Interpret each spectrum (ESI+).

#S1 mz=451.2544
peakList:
  84.0810: 11  # C5H10N+
  86.0954: 24  # C5H12N+
  110.0703: 10  # C5H8N3+
  120.0796: 11
  129.1003: 15
  136.0745: 100  # C8H10NO+
  137.0782: 8
  157.0979: 6
  175.1074: 16  # C7H15N2O3+
  249.1580: 47  # C14H21N2O2+
  250.1586: 5
  261.1574: 5  # C15H21N2O2+ (C7H14N2O4 lost)
  277.1521: 11  # C15H21N2O3+ (C7H14N2O3 lost)
Result: C22H35N4O6+; most likely C22H34N4O6 as [M+H]+. No structure assigned. Eluted at 2.8 min.
Chance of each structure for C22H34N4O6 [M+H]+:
- CC(C)CC(NC(=O)C(N)Cc1ccc(O)cc1)C(=O)NCC(=O)NC(C(=O)O)C(C)C (in silico): 0.08
- CCC(C)C(NC(=O)C(N)Cc1ccc(O)cc1)C(=O)NCC(=O)NC(C(=O)O)C(C)C (in silico): 0.04
- none of these: 0.88

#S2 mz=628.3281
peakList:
  70.0650: 3
  86.0959: 3
  127.0850: 2
  155.0801: 11  # C7H11N2O2+
  183.1117: 4  # C9H15N2O2+
  200.1381: 7  # C9H18N3O2+
  205.0811: 6
  211.1070: 6  # C10H15N2O3+
  228.1330: 47  # C10H18N3O3+
  229.1360: 6
  282.1817: 2
  284.1232: 3
  302.1337: 100
  303.1364: 14
  304.1380: 2
  327.2013: 5
  401.2002: 8
  628.3273: 2  # C27H46N7O10+ precursor
Result: C27H46N7O10+; most likely C27H45N7O10 as [M+H]+. No structure assigned. Eluted at 2.9 min.

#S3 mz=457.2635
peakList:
  70.0648: 11  # C4H8N+
  86.0958: 5  # C5H12N+
  102.0514: 4
  110.0706: 4  # C5H8N3+
  120.0776: 5
  129.1002: 9
  130.0513: 3
  132.1000: 6
  136.0749: 11  # C8H10NO+
  165.0537: 3
  183.1120: 8  # C9H15N2O2+
  199.1065: 96  # C9H15N2O3+
  200.1105: 11
  201.1224: 26  # C9H17N2O3+
  227.1008: 100  # C10H15N2O4+
  228.1049: 13
  229.1160: 7  # C10H17N2O4+
  231.1699: 8  # C11H23N2O3+
  243.1360: 3
  326.1660: 12
  327.1747: 3
  457.2642: 8  # C21H37N4O7+ precursor
Result: C21H37N4O7+; most likely C21H36N4O7 as [M+H]+. No structure assigned. Eluted at 2.9 min.

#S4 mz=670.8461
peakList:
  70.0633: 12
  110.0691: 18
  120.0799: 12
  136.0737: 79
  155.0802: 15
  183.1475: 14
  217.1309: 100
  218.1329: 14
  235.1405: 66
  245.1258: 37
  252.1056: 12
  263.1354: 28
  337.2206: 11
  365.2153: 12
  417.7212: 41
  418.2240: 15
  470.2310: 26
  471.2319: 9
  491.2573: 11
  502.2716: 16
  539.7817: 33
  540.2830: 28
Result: Unassigned. Eluted at 3.8 min.

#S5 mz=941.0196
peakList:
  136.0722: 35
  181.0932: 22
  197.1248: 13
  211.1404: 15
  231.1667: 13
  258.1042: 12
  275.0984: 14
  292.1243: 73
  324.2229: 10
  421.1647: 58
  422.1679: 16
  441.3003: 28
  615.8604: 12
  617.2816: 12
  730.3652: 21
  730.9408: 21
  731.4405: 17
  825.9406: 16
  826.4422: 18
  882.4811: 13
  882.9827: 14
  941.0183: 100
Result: No confident match or formula. Eluted at 4.4 min.

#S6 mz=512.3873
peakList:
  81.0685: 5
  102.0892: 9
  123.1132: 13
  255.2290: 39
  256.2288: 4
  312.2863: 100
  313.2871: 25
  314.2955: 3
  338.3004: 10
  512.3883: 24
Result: Not annotated. Eluted at 6.9 min.

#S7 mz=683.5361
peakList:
  231.1402: 3
  331.2101: 2
  350.2546: 13
  350.7556: 4
  353.2626: 100  # C19H38NaO4+
  354.2670: 24
  355.2656: 3
  387.2395: 2
Result: Ion formula C38H76NaO8+; adduct and structure open. Eluted at 8.0 min.

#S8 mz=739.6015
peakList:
  245.1606: 2
  378.2857: 11
  378.7898: 3
  379.2953: 2
  381.2947: 100  # C21H42NaO4+
  382.2975: 27
  383.3035: 4
Result: Ion formula C42H84NaO8+; adduct and structure open. Eluted at 8.6 min.

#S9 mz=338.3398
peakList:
  83.0840: 63  # C6H11+
  95.0846: 48  # C7H11+
  97.0639: 32  # C6H9O+
  97.0998: 86  # C7H13+
  100.0745: 50  # C5H10NO+
  107.0842: 50  # C8H11+
  109.0993: 44
  111.0788: 41  # C7H11O+
  111.1153: 42  # C8H15+
  114.0899: 61  # C6H12NO+
  121.0994: 65  # C9H13+
  125.0945: 47  # C8H13O+
  128.1059: 40  # C7H14NO+
  135.1151: 97  # C10H15+
  139.1107: 38  # C9H15O+ (C13H29N lost)
  142.1211: 37  # C8H16NO+ (C14H28 lost)
  149.1311: 69  # C11H17+ (C11H27NO lost)
  163.1462: 32  # C12H19+ (C10H25NO lost)
  296.3289: 31  # C20H42N+ (C2H2O lost)
  303.3020: 49  # C22H39+ (H2O + NH3 lost)
  321.3145: 42  # C22H41O+ (NH3 lost)
  338.3401: 100  # C22H44NO+ precursor
Result: Best ion formula, uncertain: C22H44NO+. Eluted at 9.2 min.

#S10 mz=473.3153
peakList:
  147.1119: 3
  249.0670: 37
  250.0706: 4
  305.1288: 69  # C17H22O3P+ (C12H24 lost)
  306.1321: 13
  361.1911: 100  # C21H30O3P+ (C8H16 lost)
  362.1937: 29
  417.2533: 18  # C25H38O3P+ (C4H8 lost)
  418.2584: 9
  471.3601: 3
Result: C29H46O3P+; most likely C29H45O3P as [M+H]+. No structure assigned. Eluted at 9.3 min.
Chance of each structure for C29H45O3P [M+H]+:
- CC(C)(C)c1ccc(OP(C)(=O)Oc2ccc(C(C)(C)C)cc2C(C)(C)C)c(C(C)(C)C)c1: 0.25
- bis(2,4-ditert-butylphenyl) methyl phosphite, COP(Oc1ccc(C(C)(C)C)cc1C(C)(C)C)Oc1ccc(C(C)(C)C)cc1C(C)(C)C: 0.14
- Cc1cc(C(C)(C)C)c(OP(O)Oc2ccc(C(C)(C)C)cc2C(C)(C)C)c(C(C)(C)C)c1: 0.11
- none of these: 0.50

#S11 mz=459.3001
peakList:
  147.1127: 5
  235.0505: 86  # C12H12O3P+
  236.0553: 11
  291.1124: 100  # C16H20O3P+ (C12H24 lost)
  292.1187: 20
  347.1754: 93  # C20H28O3P+ (C8H16 lost)
  348.1794: 21
  403.2427: 10
  457.3349: 4
Result: C28H44O3P+; most likely C28H43O3P as [M+H]+. No structure assigned. Eluted at 9.4 min.
Chance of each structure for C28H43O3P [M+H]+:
- bis(2,4-ditert-butylphenyl) hydrogen phosphite, CC(C)(C)c1ccc(OP(O)Oc2ccc(C(C)(C)C)cc2C(C)(C)C)c(C(C)(C)C)c1: 0.49
- bis(3,5-ditert-butylphenyl) hydrogen phosphite, CC(C)(C)c1cc(OP(O)Oc2cc(C(C)(C)C)cc(C(C)(C)C)c2)cc(C(C)(C)C)c1: 0.03
- bis(3,4-ditert-butylphenyl) hydrogen phosphite, CC(C)(C)c1ccc(OP(O)Oc2ccc(C(C)(C)C)c(C(C)(C)C)c2)cc1C(C)(C)C: 0.03
- none of these: 0.45

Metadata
Source: Mus musculus
Mass spectrometer: impact
Method: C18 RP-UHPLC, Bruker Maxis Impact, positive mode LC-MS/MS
